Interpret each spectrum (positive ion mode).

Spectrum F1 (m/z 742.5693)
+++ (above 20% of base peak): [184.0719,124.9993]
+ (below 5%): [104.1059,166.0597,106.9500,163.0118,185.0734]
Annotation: ether phosphatidylcholine; PC O-34:3; C42H80NO7P; [M+H]+. Elutes at 668 s. Collision energy 57.

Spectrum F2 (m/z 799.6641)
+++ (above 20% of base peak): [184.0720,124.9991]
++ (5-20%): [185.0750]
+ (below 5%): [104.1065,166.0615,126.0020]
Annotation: sphingomyelin; SM 41:2;O2; C46H91N2O6P; [M+H]+. Elutes at 682 s. Collision energy 62.

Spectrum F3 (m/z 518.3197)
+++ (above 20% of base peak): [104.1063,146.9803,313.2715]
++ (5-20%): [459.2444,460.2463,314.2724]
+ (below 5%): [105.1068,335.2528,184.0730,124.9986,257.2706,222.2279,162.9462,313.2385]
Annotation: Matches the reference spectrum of LPC 16:0: C24H50NO7P, ion [M+Na]+. Elutes at 557 s. Collision energy 39.

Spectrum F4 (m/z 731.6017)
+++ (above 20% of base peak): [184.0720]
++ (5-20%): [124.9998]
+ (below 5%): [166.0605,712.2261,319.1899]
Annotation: Lipid: SM 36:1;O2 (C41H83N2O6P, [M+H]+). Elutes at 692 s. Collision energy 56.

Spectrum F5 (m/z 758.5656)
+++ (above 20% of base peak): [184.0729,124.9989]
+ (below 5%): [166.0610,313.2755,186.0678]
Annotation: Fragments are those of a phosphatidylcholine. Mass fits PC 34:2, C42H80NO8P, as [M+H]+. Elutes at 677 s. Collision energy 58.

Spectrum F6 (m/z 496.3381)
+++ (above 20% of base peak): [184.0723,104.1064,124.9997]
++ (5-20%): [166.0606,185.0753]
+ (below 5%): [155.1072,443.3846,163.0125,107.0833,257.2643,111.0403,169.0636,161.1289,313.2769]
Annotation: LPC 16:0, C24H50NO7P, [M+H]+; lysophosphatidylcholine by its class-specific fragments. Branching and the place of the chain on the backbone are not determined. Elutes at 610 s. Collision energy 37.

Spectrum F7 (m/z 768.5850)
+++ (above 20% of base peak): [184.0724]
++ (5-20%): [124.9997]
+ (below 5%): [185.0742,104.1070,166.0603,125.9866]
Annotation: ether phosphatidylcholine; PC O-36:4; C44H82NO7P; [M+H]+. Sum composition; the individual chains are not resolved. Elutes at 667 s. Collision energy 59.

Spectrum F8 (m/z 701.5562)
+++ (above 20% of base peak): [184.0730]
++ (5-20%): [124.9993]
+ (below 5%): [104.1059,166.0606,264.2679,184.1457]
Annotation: sphingomyelin; SM 34:2;O2; C39H77N2O6P; [M+H]+. Elutes at 643 s. Collision energy 54.

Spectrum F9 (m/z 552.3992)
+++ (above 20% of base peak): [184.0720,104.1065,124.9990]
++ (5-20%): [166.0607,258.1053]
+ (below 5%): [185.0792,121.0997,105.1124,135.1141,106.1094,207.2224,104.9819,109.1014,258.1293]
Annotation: lysophosphatidylcholine; LPC 20:0; C28H58NO7P; [M+H]+. The spectrum gives chain length, not branching or attachment site. Elutes at 607 s. Collision energy 42.

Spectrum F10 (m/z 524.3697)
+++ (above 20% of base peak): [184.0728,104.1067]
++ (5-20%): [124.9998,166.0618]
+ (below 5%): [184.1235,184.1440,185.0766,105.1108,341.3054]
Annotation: Level 3: LPC 18:0 | C26H54NO7P | [M+H]+. Elutes at 582 s. Collision energy 39.

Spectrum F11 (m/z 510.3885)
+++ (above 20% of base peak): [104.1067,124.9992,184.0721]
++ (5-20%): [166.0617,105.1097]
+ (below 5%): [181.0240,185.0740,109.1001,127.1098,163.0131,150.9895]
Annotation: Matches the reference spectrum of LPC O-18:0: C26H56NO6P, ion [M+H]+. Elutes at 592 s. Collision energy 38.

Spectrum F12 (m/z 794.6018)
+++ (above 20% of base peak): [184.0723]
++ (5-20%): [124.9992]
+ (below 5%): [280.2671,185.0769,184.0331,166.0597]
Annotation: Lipid: PC O-38:5 (C46H84NO7P, [M+H]+). Only the total of carbons and double bonds is known. Elutes at 689 s. Collision energy 61.1.

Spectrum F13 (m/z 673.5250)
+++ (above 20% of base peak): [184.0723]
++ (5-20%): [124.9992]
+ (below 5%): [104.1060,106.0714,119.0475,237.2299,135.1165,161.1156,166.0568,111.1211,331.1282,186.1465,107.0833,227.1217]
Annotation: [M+H]+ of SM 32:2;O2, C37H73N2O6P (rule-based lipid annotation). Elutes at 626 s. Collision energy 51.

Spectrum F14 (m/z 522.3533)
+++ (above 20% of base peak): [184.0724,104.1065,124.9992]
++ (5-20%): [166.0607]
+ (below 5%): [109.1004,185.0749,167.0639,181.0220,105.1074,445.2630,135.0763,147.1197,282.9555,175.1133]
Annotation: LPC 18:1, C26H52NO7P, [M+H]+; lysophosphatidylcholine by its class-specific fragments. Elutes at 589 s. Collision energy 39.

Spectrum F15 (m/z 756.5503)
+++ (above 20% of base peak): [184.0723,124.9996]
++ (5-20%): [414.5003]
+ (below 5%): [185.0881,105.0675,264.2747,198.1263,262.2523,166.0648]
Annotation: Fragments are those of a phosphatidylcholine. Mass fits PC 34:3, C42H78NO8P, as [M+H]+. Elutes at 658 s. Collision energy 58.

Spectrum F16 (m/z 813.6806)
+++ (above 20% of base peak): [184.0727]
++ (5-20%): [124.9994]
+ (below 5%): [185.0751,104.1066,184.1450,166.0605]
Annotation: [M+H]+ of SM 42:2;O2, C47H93N2O6P (rule-based lipid annotation). Elutes at 685 s. Collision energy 63.

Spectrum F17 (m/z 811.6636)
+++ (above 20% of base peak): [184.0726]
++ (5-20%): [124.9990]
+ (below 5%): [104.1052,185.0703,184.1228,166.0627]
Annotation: [M+H]+ of SM 42:3;O2, C47H91N2O6P (rule-based lipid annotation). Elutes at 691 s. Collision energy 62.

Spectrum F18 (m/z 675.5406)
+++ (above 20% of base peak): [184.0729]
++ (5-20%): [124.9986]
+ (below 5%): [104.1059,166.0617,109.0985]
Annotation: Level 3: SM 32:1;O2 | C37H75N2O6P | [M+H]+. Sum composition; the individual chains are not resolved. Elutes at 643 s. Collision energy 52.

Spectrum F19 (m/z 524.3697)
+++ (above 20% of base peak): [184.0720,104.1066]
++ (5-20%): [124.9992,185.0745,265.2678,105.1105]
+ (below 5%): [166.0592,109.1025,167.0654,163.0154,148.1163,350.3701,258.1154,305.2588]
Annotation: Lipid: LPC 18:0 (C26H54NO7P, [M+H]+). The spectrum gives chain length, not branching or attachment site. Elutes at 631 s. Collision energy 39.

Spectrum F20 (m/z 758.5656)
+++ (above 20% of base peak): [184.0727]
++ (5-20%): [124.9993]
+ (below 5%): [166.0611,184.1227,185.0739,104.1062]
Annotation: [M+H]+ of PC 34:2, C42H80NO8P (rule-based lipid annotation). Sum composition; the individual chains are not resolved. Elutes at 654 s. Collision energy 58.

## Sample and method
Sample origin: Homo sapiens
Instrument: Agilent 6550 QTOF
Run details: clinical group: unexplained infertility; material: follicular fluid; method: RPLC positive mode; sample source: Follicular fluid; fertility status: UI
Title: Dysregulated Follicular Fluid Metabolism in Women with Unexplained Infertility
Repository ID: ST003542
